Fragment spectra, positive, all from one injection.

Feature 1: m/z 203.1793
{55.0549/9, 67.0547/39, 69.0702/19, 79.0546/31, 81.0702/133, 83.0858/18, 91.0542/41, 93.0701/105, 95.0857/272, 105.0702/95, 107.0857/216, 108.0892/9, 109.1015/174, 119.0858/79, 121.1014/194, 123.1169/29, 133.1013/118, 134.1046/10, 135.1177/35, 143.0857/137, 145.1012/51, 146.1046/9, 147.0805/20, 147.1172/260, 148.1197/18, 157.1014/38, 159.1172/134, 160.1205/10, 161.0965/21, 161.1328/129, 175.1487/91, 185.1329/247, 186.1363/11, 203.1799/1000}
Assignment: The ion is C15H23+. Retention 5.1 min.
Peak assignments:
67.0547: C5H7+
69.0702: C5H9+
79.0546: C6H7+
81.0702: C6H9+
83.0858: C6H11+
91.0542: C7H7+
93.0701: C7H9+
95.0857: C7H11+
105.0702: C8H9+ loss of C7H14
107.0857: C8H11+ loss of C7H12
109.1015: C8H13+ loss of C7H10
119.0858: C9H11+ loss of C6H12
121.1014: C9H13+ loss of C6H10
123.1169: C9H15+ loss of C6H8
133.1013: C10H13+ loss of C5H10
135.1177: C10H15+ loss of C5H8
145.1012: C11H13+ loss of C4H10
147.1172: C11H15+ loss of C4H8
159.1172: C12H15+ loss of C3H8
161.1328: C12H17+ loss of C3H6
175.1487: C13H19+ loss of C2H4
203.1799: C15H23+ precursor

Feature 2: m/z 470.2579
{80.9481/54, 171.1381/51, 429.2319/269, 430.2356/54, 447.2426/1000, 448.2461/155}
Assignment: Not annotated. Retention 5.3 min.

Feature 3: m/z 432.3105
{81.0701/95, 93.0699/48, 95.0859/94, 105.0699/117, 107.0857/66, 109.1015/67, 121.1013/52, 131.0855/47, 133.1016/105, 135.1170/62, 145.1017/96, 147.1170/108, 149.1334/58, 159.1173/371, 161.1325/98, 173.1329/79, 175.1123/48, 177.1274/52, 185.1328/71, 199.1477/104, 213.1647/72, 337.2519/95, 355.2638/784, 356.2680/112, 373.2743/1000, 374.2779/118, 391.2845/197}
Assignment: The ion is C26H42NO4+. Another ion of the same compound would help confirm this. Retention 5.2 min.
Peak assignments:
81.0701: C6H9+
93.0699: C7H9+
95.0859: C7H11+
105.0699: C8H9+
107.0857: C8H11+
109.1015: C8H13+
121.1013: C9H13+
131.0855: C10H11+
133.1016: C10H13+
135.1170: C10H15+
145.1017: C11H13+
147.1170: C11H15+
149.1334: C11H17+
159.1173: C12H15+
161.1325: C12H17+
173.1329: C13H17+
175.1123: C12H15O+
177.1274: C12H17O+
185.1328: C14H17+
199.1477: C15H19+
213.1647: C16H21+
337.2519: C24H33O+ loss of C2H9NO3
355.2638: C24H35O2+ loss of C2H7NO2
373.2743: C24H37O3+ loss of C2H5NO
391.2845: C24H39O4+ loss of C2H3N

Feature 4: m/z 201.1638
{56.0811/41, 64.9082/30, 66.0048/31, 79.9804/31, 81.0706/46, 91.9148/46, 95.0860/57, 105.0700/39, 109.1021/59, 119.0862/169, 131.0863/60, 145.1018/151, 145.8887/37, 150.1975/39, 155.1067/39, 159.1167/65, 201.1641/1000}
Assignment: The ion is C15H21+. Retention 5.4 min.
Peak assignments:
81.0706: C6H9+
95.0860: C7H11+
105.0700: C8H9+ loss of C7H12
109.1021: C8H13+ loss of C7H8
119.0862: C9H11+ loss of C6H10
131.0863: C10H11+ loss of C5H10
145.1018: C11H13+ loss of C4H8
159.1167: C12H15+ loss of C3H6
201.1641: C15H21+ precursor

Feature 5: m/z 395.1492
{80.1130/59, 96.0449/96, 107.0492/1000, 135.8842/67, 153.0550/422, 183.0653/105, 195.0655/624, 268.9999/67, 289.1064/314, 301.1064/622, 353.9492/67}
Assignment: The ion is C23H23O6+. Class: Diarylheptanoids. Retention 5.6 min.
Peak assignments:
107.0492: C7H7O+
153.0550: C8H9O3+
183.0653: C9H11O4+
195.0655: C10H11O4+
289.1064: C16H17O5+
301.1064: C17H17O5+ loss of C6H6O

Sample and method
Sample origin: Rattus norvegicus
MS platform: Q Exactive
Study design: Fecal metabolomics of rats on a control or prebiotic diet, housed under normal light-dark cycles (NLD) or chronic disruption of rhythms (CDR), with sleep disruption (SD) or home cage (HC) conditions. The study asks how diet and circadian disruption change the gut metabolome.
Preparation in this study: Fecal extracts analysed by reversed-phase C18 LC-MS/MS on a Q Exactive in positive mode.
Run details: setting: normal light-dark cycle; material: feces; treatment: control diet
Study: ONR Primary - Rat - fecal
Repository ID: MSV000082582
